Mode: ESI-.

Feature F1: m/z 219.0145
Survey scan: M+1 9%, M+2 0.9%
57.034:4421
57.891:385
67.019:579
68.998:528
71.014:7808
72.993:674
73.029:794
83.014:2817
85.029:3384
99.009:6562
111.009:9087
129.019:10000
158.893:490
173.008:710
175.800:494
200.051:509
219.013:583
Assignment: Ion formula C7H7O8-; adduct and structure open. Retention time: 655 s. Energy setting: 30.
Peaks:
  219.013 C7H7O8- precursor
  173.008 C6H5O6-
  129.019 C5H5O4-
  111.009 C5H3O3-
  99.009 C4H3O3-
  85.029 C4H5O2-
  83.014 C4H3O2-
  73.029 C3H5O2-
  72.993 C2HO3-
  71.014 C3H3O2-
  68.998 C3HO2-
  67.019 C4H3O-
  57.034 C3H5O-

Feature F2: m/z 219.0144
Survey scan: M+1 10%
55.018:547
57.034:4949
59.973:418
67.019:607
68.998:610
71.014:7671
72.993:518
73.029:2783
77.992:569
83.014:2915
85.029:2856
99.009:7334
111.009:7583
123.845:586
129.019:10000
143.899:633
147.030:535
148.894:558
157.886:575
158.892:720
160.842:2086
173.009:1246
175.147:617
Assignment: Ion formula C7H7O8-; adduct and structure open. Retention time: 624 s. Energy setting: 30.
Peaks:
  173.009 C6H5O6-
  147.030 C5H7O5-
  129.019 C5H5O4-
  111.009 C5H3O3-
  99.009 C4H3O3-
  85.029 C4H5O2-
  83.014 C4H3O2-
  73.029 C3H5O2-
  72.993 C2HO3-
  71.014 C3H3O2-
  68.998 C3HO2-
  67.019 C4H3O-
  57.034 C3H5O-
  55.018 C3H3O-

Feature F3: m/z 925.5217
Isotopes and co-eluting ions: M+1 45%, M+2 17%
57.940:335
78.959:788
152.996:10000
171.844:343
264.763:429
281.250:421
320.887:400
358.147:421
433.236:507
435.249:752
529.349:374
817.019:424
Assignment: Ion C45H83O15P2-, likely [M-H]- of C45H84O15P2; structure open. Likely class: Glycerophospholipids. Retention time: 642 s. Energy setting: 30.
Structure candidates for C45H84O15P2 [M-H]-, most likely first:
  CCCCCC=CCC=CCCCCCCCC(=O)OCC(O)COP(=O)(O)OCC(O)COP(=O)(O)OCC(O)COC(=O)CCCCCCCCCC=CCCCCCC, p=30%
  CCCCCC=CCC=CCCCCCCCCCC(=O)OCC(O)COP(=O)(O)OCC(O)COP(=O)(O)OCC(O)COC(=O)CCCCCCCC=CCCCCCC, p=5%
  none of these, p=65%
Peaks:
  433.236 C21H38O7P-
  152.996 C3H6O5P-
  78.959 O3P-

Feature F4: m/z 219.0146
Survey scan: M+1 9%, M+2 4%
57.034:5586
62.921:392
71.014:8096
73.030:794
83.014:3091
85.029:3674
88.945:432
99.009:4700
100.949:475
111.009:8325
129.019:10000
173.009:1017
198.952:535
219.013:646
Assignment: Ion formula C7H7O8-; adduct and structure open. Retention time: 644 s. Energy setting: 30.
Peaks:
  219.013 C7H7O8- precursor
  173.009 C6H5O6-
  129.019 C5H5O4-
  111.009 C5H3O3-
  99.009 C4H3O3-
  85.029 C4H5O2-
  83.014 C4H3O2-
  73.030 C3H5O2-
  71.014 C3H3O2-
  57.034 C3H5O-

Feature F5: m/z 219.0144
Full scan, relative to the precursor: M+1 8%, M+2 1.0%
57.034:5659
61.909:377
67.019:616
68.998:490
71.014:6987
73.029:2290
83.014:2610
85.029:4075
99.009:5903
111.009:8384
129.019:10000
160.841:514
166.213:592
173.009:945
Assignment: Ion formula C7H7O8-; adduct and structure open. Retention time: 634 s. Energy setting: 30.
Peaks:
  173.009 C6H5O6-
  129.019 C5H5O4-
  111.009 C5H3O3-
  99.009 C4H3O3-
  85.029 C4H5O2-
  83.014 C4H3O2-
  73.029 C3H5O2-
  71.014 C3H3O2-
  68.998 C3HO2-
  67.019 C4H3O-
  57.034 C3H5O-

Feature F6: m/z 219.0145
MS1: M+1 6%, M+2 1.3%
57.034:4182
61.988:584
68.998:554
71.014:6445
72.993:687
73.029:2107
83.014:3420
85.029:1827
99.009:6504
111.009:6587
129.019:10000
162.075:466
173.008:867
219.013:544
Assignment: Ion formula C7H7O8-; adduct and structure open. Retention time: 665 s. Energy setting: 30.
Peaks:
  219.013 C7H7O8- precursor
  173.008 C6H5O6-
  129.019 C5H5O4-
  111.009 C5H3O3-
  99.009 C4H3O3-
  85.029 C4H5O2-
  83.014 C4H3O2-
  73.029 C3H5O2-
  72.993 C2HO3-
  71.014 C3H3O2-
  68.998 C3HO2-
  57.034 C3H5O-

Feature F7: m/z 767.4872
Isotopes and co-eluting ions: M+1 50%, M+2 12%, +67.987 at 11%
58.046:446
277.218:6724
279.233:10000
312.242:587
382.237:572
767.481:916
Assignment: Best ion formula, uncertain: C42H72O10P-. Retention time: 663 s. Energy setting: 30.
Peaks:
  767.481 C42H72O10P- precursor
  279.233 C18H31O2-
  277.218 C18H29O2-

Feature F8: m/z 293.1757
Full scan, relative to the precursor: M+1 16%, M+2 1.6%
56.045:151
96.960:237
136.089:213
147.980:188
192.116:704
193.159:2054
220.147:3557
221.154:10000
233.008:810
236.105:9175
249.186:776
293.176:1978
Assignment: Ion formula C17H25O4-; adduct and structure open. Likely class: Prenol lipids. Retention time: 628 s. Energy setting: 30.
Peaks:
  293.176 C17H25O4- precursor
  249.186 C16H25O2-
  236.105 C13H16O4-•
  221.154 C14H21O2-
  220.147 C14H20O2-•
  193.159 C13H21O-

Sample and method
Instrument: Thermo Q Exactive Orbitrap
Method: negative mode
Run type: pooled QC
This injection: genotype: CHCHD10 S55L Het; treatment: Control Diet; sample source: Heart; material: Heart
Title: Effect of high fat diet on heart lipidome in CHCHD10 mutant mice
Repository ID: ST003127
